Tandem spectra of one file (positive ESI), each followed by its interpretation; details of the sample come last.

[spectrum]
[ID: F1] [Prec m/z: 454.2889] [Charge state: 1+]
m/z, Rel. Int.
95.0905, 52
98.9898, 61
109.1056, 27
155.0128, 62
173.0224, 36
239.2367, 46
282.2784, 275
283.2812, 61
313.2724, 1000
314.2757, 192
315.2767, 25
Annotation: Level 3: LPE 16:0 | C21H44NO7P | [M+H]+. Retention time: 6.5 min.

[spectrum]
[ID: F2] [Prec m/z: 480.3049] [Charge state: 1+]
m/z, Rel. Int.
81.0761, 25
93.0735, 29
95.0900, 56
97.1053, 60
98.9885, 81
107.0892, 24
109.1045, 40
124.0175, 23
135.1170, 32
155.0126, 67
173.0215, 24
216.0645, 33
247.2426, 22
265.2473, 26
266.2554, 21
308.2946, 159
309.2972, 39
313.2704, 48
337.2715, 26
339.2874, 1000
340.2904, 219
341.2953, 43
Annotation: Fragments are those of a lysophosphatidylethanolamine. Mass fits LPE 18:1, C23H46NO7P, as [M+H]+. Double-bond position and branching are not determined. Retention time: 6.7 min.

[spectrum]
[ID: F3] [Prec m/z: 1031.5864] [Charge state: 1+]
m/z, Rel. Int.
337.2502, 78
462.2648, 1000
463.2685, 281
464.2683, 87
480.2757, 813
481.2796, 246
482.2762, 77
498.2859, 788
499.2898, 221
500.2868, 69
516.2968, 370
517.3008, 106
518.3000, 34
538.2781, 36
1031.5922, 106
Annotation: Composition C52H91N2O14S2+; not identified further. (p = 1.00). Retention time: 4.7 min.

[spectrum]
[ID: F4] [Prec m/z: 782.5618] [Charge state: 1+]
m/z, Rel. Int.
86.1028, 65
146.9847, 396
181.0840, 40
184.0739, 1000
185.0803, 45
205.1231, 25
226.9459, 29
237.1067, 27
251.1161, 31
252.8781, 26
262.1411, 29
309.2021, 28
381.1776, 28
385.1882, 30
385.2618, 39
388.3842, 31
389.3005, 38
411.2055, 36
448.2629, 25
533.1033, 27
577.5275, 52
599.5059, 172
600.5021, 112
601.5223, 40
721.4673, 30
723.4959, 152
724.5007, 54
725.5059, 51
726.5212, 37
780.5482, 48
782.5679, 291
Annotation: Composition C42H82NNaO8P+; not identified further. (p = 0.97). Retention time: 13.1 min.

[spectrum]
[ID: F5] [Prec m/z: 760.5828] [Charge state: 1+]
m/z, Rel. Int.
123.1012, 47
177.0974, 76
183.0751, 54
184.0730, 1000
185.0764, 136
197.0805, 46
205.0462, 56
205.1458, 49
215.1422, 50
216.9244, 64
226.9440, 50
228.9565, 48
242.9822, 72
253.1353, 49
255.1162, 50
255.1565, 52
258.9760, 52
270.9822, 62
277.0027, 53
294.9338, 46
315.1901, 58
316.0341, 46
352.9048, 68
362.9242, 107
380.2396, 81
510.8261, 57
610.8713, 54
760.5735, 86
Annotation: Level 3: PC 34:1 | C42H82NO8P | [M+H]+. Only the total of carbons and double bonds is known. Retention time: 10.6 min.

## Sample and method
Species: Mus musculus
Mass spectrometer: maXis 4G
Treatment: PLT bile acid gavage
Extract: methanol-water (7:3)
Material: duodenum
Data set: Bile acids gavage experiment
Keywords: bile acids, mice
